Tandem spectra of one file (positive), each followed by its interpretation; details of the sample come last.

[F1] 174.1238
174.1240 (100, C7H16N3O2+ (precursor)), 72.0816 (26, C4H10N+ loss of C3H6N2O2), 129.1025 (12, C6H13N2O+ loss of CH3NO), 172.1080 (10), 158.0813 (9), 118.0866 (9, C5H12NO2+ loss of C2H4N2), 98.9847 (8), 128.0710 (7, C6H10NO2+ loss of CH6N2), 70.0660 (7, C4H8N+ loss of C3H8N2O2), 104.0711 (7, C4H10NO2+ loss of C3H6N2), 134.0190 (6), 87.0447 (6, C4H7O2+ loss of C3H9N3), 86.0971 (5, C5H12N+ loss of C2H4N2O2), 71.0612 (4, C3H7N2+ loss of C4H9NO2), 84.0450 (4, C4H6NO+ loss of C3H10N2O), 114.0554 (3, C5H8NO2+ loss of C2H8N2), 130.0501 (3), 140.0818 (3, C6H10N3O+ loss of CH6O), 86.0607 (3, C4H8NO+ loss of C3H8N2O), 130.0865 (2, C6H12NO2+ loss of CH4N2), 128.1073 (2), 112.0761 (2, C6H10NO+ loss of CH6N2O), 98.0608 (2, C5H8NO+ loss of C2H8N2O), 57.0456 (2, C2H5N2+ loss of C5H11NO2), 132.0036 (1), 88.0874 (1, C3H10N3+ loss of C4H6O2), 172.0584 (1), 132.1021 (1, C6H14NO2+ loss of CH2N2), 143.0818 (1, C6H11N2O2+ loss of CH5N), 113.0712 (1, C5H9N2O+ loss of C2H7NO), 116.0710 (1, C5H10NO2+ loss of C2H6N2), 128.0817 (1, C5H10N3O+ loss of C2H6O), 115.0757 (1, C6H11O2+ loss of CH5N3)
Call: C7H16N3O2+; most likely C7H15N3O2 as [M+H]+. No structure assigned. Likely class: Carboxylic acids and derivatives. Observed at 476 s.

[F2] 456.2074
276.1441 (100, C12H22NO6+ loss of C6H12O6), 258.1336 (47, C12H20NO5+ loss of C6H14O7), 230.1387 (28, C11H20NO4+), 132.1021 (19, C6H14NO2+), 210.1125 (16, C11H16NO3+), 85.0291 (13, C4H5O2+), 86.0970 (12, C5H12N+), 277.1474 (11), 248.1492 (9, C11H22NO5+), 144.1020 (8, C7H14NO2+), 127.0391 (8, C6H7O3+), 413.2662 (7), 259.1368 (6), 392.1920 (6, C17H30NO9+ loss of CH2O2 + H2O), 145.0497 (6, C6H9O4+), 414.2689 (5), 97.0290 (4, C5H5O2+), 301.1404 (4), 88.0398 (4, C3H6NO2+), 70.0659 (4, C4H8N+)
Call: C18H34NO12+; most likely C18H33NO12 as [M+H]+. No structure assigned. Observed at 479 s.
Candidates for C18H33NO12 [M+H]+, with the chance of each: CC(C)CC(NCC1(O)OCC(O)C(OC2OC(CO)C(O)C(O)C2O)C1O)C(=O)O, p=0.23; CC(C)CC(NCC1(O)OC(CO)C(OC2OC(CO)C(O)C(O)C2O)C1O)C(=O)O, p=0.13; other, p=0.64

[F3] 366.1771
201.0984 (100, C7H13N4O3+ loss of C9H11NO2), 175.1191 (24, C6H15N4O2+ loss of C10H9NO3), 202.1018 (7)
Call: C16H24N5O5+; most likely C16H23N5O5 as [M+H]+. No structure assigned. Observed at 482 s.

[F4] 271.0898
70.0660 (100, C4H8N+), 265.0553 (15), 210.0134 (10), 71.0693 (10), 142.0477 (6, C4H9NNaO3+ loss of C5H7NO3), 74.0610 (4, C3H8NO+ loss of C6H8NNaO5)
Call: Ion formula C9H16N2NaO6+; adduct and structure open. This ion alone may not settle the call. Observed at 466 s.

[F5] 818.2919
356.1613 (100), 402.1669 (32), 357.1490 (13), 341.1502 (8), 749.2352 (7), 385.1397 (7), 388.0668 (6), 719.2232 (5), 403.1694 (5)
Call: No confident match or formula. Observed at 473 s.

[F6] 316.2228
86.0971 (100, C5H12N+), 157.1338 (47, C8H17N2O+ loss of C7H13NO3), 102.0919 (35, C5H12NO+), 72.0816 (25, C4H10N+), 199.1807 (15, C11H23N2O+ loss of C4H7NO3), 171.1494 (13, C9H19N2O+ loss of C6H11NO3), 143.1182 (13, C7H15N2O+ loss of C8H15NO3), 60.0453 (10, C2H6NO+), 158.0926 (10, C6H12N3O2+ loss of C9H18O2), 159.1130 (9, C7H15N2O2+ loss of C8H15NO2), 123.1171 (8, C9H15+ loss of C6H15N3O4), 70.0660 (8, C4H8N+), 116.0710 (8, C5H10NO2+), 121.0652 (7, C8H9O+ loss of C7H21N3O3), 203.1394 (7, C9H19N2O3+ loss of C6H11NO), 173.1287 (6, C8H17N2O2+ loss of C7H13NO2), 185.1290 (6, C9H17N2O2+ loss of C6H13NO2), 132.1022 (6, C6H14NO2+ loss of C9H16N2O2), 201.1238 (5, C9H17N2O3+ loss of C6H13NO), 185.1650 (5, C10H21N2O+ loss of C5H9NO3), 87.1003 (5)
Call: C15H30N3O4+; most likely C15H29N3O4 as [M+H]+. No structure assigned. Observed at 463 s.

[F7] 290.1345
144.0657 (100, C6H10NO3+ loss of C5H10N2O3), 161.0922 (34, C6H13N2O3+ loss of C5H7NO3), 84.0451 (21, C4H6NO+), 86.0971 (12, C5H12N+), 173.1285 (10, C8H17N2O2+ loss of C3H3NO4), 72.0816 (9, C4H10N+), 128.0709 (9, C6H10NO2+ loss of C5H10N2O4), 128.0821 (9, C5H10N3O+ loss of C6H10O5), 131.0817 (8, C5H11N2O2+ loss of C6H9NO4), 70.0659 (8, C4H8N+), 116.0710 (8, C5H10NO2+ loss of C6H10N2O4), 143.1180 (8, C7H15N2O+ loss of C4H5NO5), 130.0501 (7, C5H8NO3+ loss of C6H12N2O3), 101.0715 (7, C4H9N2O+ loss of C7H11NO5), 145.0696 (5), 159.0767 (4, C6H11N2O3+ loss of C5H9NO3)
Call: C11H20N3O6+; most likely C11H19N3O6 as [M+H]+. No structure assigned. Observed at 484 s.

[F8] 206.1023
130.0501 (100, C5H8NO3+ loss of C3H8O2), 84.0451 (60, C4H6NO+ loss of C4H10O4), 76.0401 (60, C2H6NO2+ loss of C6H10O3), 142.0500 (51, C6H8NO3+ loss of C2H8O2), 188.0555 (37), 74.0608 (17, C3H8NO+ loss of C5H8O4), 128.0708 (17, C6H10NO2+ loss of C2H6O3), 206.1030 (16, C8H16NO5+ (precursor)), 146.0813 (14, C6H12NO3+ loss of C2H4O2), 188.0923 (14, C8H14NO4+ loss of H2O), 131.0535 (10), 110.0604 (9, C6H8NO+ loss of C2H8O4), 72.0816 (9, C4H10N+ loss of C4H6O5), 60.0453 (8, C2H6NO+ loss of C6H10O4), 75.0641 (7), 69.0343 (7, C4H5O+ loss of C4H11NO4), 144.0656 (7, C6H10NO3+ loss of C2H6O2), 159.0763 (6), 85.0484 (6), 108.0448 (6, C6H6NO+ loss of C2H10O4), 134.0450 (6, C4H8NO4+ loss of C4H8O), 126.0553 (5, C6H8NO2+ loss of C2H8O3), 87.1004 (5), 86.0971 (4, C5H12N+ loss of C3H4O5), 143.0533 (4), 141.0743 (4)
Call: C8H16NO5+; most likely C8H15NO5 as [M+H]+. No structure assigned. Observed at 472 s.

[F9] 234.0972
106.0503 (100, C3H8NO3+ loss of C6H8O3), 86.0971 (44, C5H12N+ loss of C4H4O6), 216.0869 (42, C9H14NO5+ loss of H2O), 60.0453 (33, C2H6NO+ loss of C7H10O5), 130.0501 (31, C5H8NO3+ loss of C4H8O3), 84.0450 (27, C4H6NO+ loss of C5H10O5), 102.0555 (21, C4H8NO2+ loss of C5H8O4), 188.0920 (20, C8H14NO4+ loss of CH2O2), 172.0605 (17, C7H10NO4+ loss of C2H6O2), 74.0608 (15, C3H8NO+ loss of C6H8O5), 90.0556 (15, C3H8NO2+ loss of C6H8O4), 234.0974 (15, C9H16NO6+ (precursor)), 88.0400 (13, C3H6NO2+ loss of C6H10O4), 72.0816 (13, C4H10N+ loss of C5H6O6), 97.0289 (12, C5H5O2+ loss of C4H11NO4), 170.0814 (12, C8H12NO3+ loss of CH2O2 + H2O), 218.0661 (10, C8H12NO6+ loss of CH4), 143.0579 (9), 217.0811 (8), 144.0656 (5, C6H10NO3+ loss of C3H6O3), 104.0711 (5, C4H10NO2+ loss of C5H6O4), 120.0657 (5, C4H10NO3+ loss of C5H6O3), 168.0659 (5, C8H10NO3+ loss of CH6O3), 127.0390 (4, C6H7O3+ loss of C3H9NO3), 192.0243 (4), 126.0554 (4, C6H8NO2+ loss of C3H8O4)
Call: C9H16NO6+; most likely C9H15NO6 as [M+H]+. No structure assigned. Observed at 473 s.

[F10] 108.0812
108.0812 (100, C7H10N+ (precursor)), 93.0578 (79, C6H7N+•), 60.0453 (12), 94.0611 (4), 87.0046 (3)
Call: C7H10N+; most likely C7H9N as [M+H]+. No structure assigned. Observed at 474 s.
Candidates for C7H9N [M+H]+, with the chance of each: N-Methylaniline, CNc1ccccc1, p=0.12; 4-ethylpyridine, CCc1ccncc1, p=0.06; o-Toluidine, Cc1ccccc1N, p=0.06; 3-ethylpyridine, CCc1cccnc1, p=0.05; other, p=0.71

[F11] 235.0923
106.0504 (100, C3H8NO3+ loss of C5H7NO3), 60.0453 (36, C2H6NO+ loss of C6H9NO5), 84.0451 (32, C4H6NO+ loss of C4H9NO5), 130.0501 (31, C5H8NO3+ loss of C3H7NO3), 86.0971 (29, C5H12N+ loss of C3H3NO6), 74.0609 (18, C3H8NO+ loss of C5H7NO5), 72.0816 (16, C4H10N+ loss of C4H5NO6), 172.0607 (16, C7H10NO4+ loss of CH5NO2), 88.0400 (15, C3H6NO2+ loss of C5H9NO4), 216.0868 (12), 218.0662 (9, C8H12NO6+ loss of NH3), 217.0814 (8), 102.0555 (7, C4H8NO2+ loss of C4H7NO4), 144.0656 (6, C6H10NO3+ loss of C2H5NO3), 104.0712 (5, C4H10NO2+ loss of C4H5NO4), 170.0816 (5), 188.0919 (5), 171.0760 (5, C7H11N2O3+ loss of CH2O2 + H2O), 235.0905 (4, C8H15N2O6+ (precursor))
Call: C8H15N2O6+; most likely C8H14N2O6 as [M+H]+. No structure assigned. Observed at 465 s.
Candidates for C8H14N2O6 [M+H]+, with the chance of each: NC(CCC(=O)NC(CO)C(=O)O)C(=O)O, p=0.53; other, p=0.47

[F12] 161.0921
144.0656 (100, C6H10NO3+ loss of NH3), 159.0965 (54), 98.0606 (46, C5H8NO+ loss of CH5NO2), 84.0451 (40, C4H6NO+ loss of C2H7NO2), 116.0709 (34, C5H10NO2+ loss of CH3NO), 115.0869 (30, C5H11N2O+ loss of CH2O2), 86.0971 (21, C5H12N+ loss of CHNO3), 130.0500 (19, C5H8NO3+ loss of CH5N), 161.0919 (17, C6H13N2O3+ (precursor)), 113.0908 (9), 101.0602 (9, C5H9O2+ loss of CH4N2O), 102.0555 (7, C4H8NO2+ loss of C2H5NO), 116.0475 (7), 90.9773 (5), 90.0554 (5, C3H8NO2+ loss of C3H5NO), 145.0691 (5)
Call: Ion formula C6H13N2O3+; adduct and structure open. Possibly an in-source product of F7. Observed at 481 s.

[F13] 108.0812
108.0812 (100), 93.0579 (85, C6H7N+•), 60.0453 (31), 94.0611 (5), 88.0399 (4), 64.9281 (4), 87.0047 (4)
Call: C7H10N+; most likely C7H9N as [M+H]+. No structure assigned. Observed at 463 s.
Candidates for C7H9N [M+H]+, with the chance of each: N-Methylaniline, CNc1ccccc1, p=0.12; 4-ethylpyridine, CCc1ccncc1, p=0.06; o-Toluidine, Cc1ccccc1N, p=0.06; 3-ethylpyridine, CCc1cccnc1, p=0.05; other, p=0.71

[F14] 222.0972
204.0870 (100, C8H14NO5+ loss of H2O), 144.0657 (80, C6H10NO3+ loss of C2H6O3), 120.0812 (67), 108.0449 (51, C6H6NO+ loss of C2H10O5), 186.0763 (50, C8H12NO4+ loss of 2 H2O), 126.0553 (46, C6H8NO2+ loss of C2H8O4), 102.0555 (28, C4H8NO2+ loss of C4H8O4), 162.0763 (27, C6H12NO4+ loss of C2H4O2), 60.0453 (23, C2H6NO+ loss of C6H10O5), 98.0607 (18, C5H8NO+ loss of C3H8O5), 69.0344 (18, C4H5O+ loss of C4H11NO5), 222.0961 (17, C8H16NO6+ (precursor)), 84.0451 (16, C4H6NO+ loss of C4H10O5), 158.0814 (15, C7H12NO3+ loss of CH2O2 + H2O), 166.0867 (15), 150.0584 (15), 104.0534 (13), 96.0450 (13, C5H6NO+ loss of C3H10O5), 205.0903 (10), 90.0556 (9, C3H8NO2+ loss of C5H8O4), 198.0010 (8), 130.0502 (7, C5H8NO3+ loss of C3H8O3), 72.0452 (7, C3H6NO+ loss of C5H10O5), 106.0505 (6, C3H8NO3+ loss of C5H8O3), 199.9991 (5), 145.0701 (5), 153.9589 (4), 56.0504 (4, C3H6N+ loss of C5H10O6), 220.1686 (4), 129.0553 (4, C6H9O3+ loss of C2H7NO3), 109.0286 (4, C6H5O2+ loss of C2H11NO4), 168.0654 (4, C8H10NO3+ loss of 3 H2O)
Call: C8H16NO6+; most likely C8H15NO6 as [M+H]+. No structure assigned. Observed at 464 s.

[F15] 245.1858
86.0971 (100, C5H12N+ loss of C7H13NO3), 112.0509 (67), 72.0816 (15, C4H10N+ loss of C8H15NO3), 70.0659 (9, C4H8N+ loss of C8H17NO3), 121.0651 (8, C8H9O+ loss of C4H16N2O2), 132.1021 (5, C6H14NO2+ loss of C6H11NO), 87.1003 (4), 146.1178 (4, C7H16NO2+ loss of C5H9NO)
Call: C12H25N2O3+; most likely C12H24N2O3 as [M+H]+. No structure assigned. Observed at 460 s.
Candidates for C12H24N2O3 [M+H]+, with the chance of each: H-Leu-Ile-OH, CCC(C)C(NC(=O)C(N)CC(C)C)C(=O)O, p=0.12; other, p=0.88

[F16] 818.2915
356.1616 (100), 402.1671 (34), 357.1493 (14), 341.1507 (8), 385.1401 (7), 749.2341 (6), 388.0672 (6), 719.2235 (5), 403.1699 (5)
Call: Unknown. Observed at 484 s.

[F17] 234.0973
106.0503 (100, C3H8NO3+ loss of C6H8O3), 216.0869 (45, C9H14NO5+ loss of H2O), 86.0971 (43, C5H12N+ loss of C4H4O6), 60.0453 (33, C2H6NO+ loss of C7H10O5), 130.0501 (32, C5H8NO3+ loss of C4H8O3), 84.0451 (29, C4H6NO+ loss of C5H10O5), 188.0919 (21, C8H14NO4+ loss of CH2O2), 102.0554 (20, C4H8NO2+ loss of C5H8O4), 172.0606 (19, C7H10NO4+ loss of C2H6O2), 90.0556 (17, C3H8NO2+ loss of C6H8O4), 234.0973 (15, C9H16NO6+ (precursor)), 88.0400 (13, C3H6NO2+ loss of C6H10O4), 97.0289 (13, C5H5O2+ loss of C4H11NO4), 170.0813 (13, C8H12NO3+ loss of CH2O2 + H2O), 74.0608 (12, C3H8NO+ loss of C6H8O5), 143.0579 (11), 218.0662 (10, C8H12NO6+ loss of CH4), 217.0816 (10), 128.0708 (9, C6H10NO2+ loss of C3H6O4), 72.0816 (8, C4H10N+ loss of C5H6O6), 191.0405 (7), 127.0391 (6, C6H7O3+ loss of C3H9NO3), 144.0660 (6, C6H10NO3+ loss of C3H6O3), 168.0654 (6, C8H10NO3+ loss of CH6O3), 161.0687 (5), 192.0245 (5), 126.0550 (4, C6H8NO2+ loss of C3H8O4)
Call: C9H16NO6+; most likely C9H15NO6 as [M+H]+. No structure assigned. Observed at 485 s.

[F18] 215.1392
116.0709 (100, C5H10NO2+ (*N1CCCC1C(=O)O)), 72.0816 (53, C4H10N+ valine immonium), 215.1395 (25, C10H19N2O3+ (precursor)), 70.0659 (21, C4H8N+ pyrrolinium (proline/pyrrolidine immonium)), 117.0743 (6)
Call: Neutral formula C10H18N2O3 ([M+H]+); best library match Valylproline, SMILES CC(C)C(N)C(=O)N1CCCC1C(=O)O. Observed at 490 s.

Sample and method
Species: Streptomyces nojiriensis
MS platform: Q Exactive HF
Material: culture extract
Genome: CP071139
Strain: JCM 3382
Genotype: wild type
Project: LC-MS/MS analaysis of Streptomyces nojiriensis JCM 3382 for secondary metabolite screening
Repository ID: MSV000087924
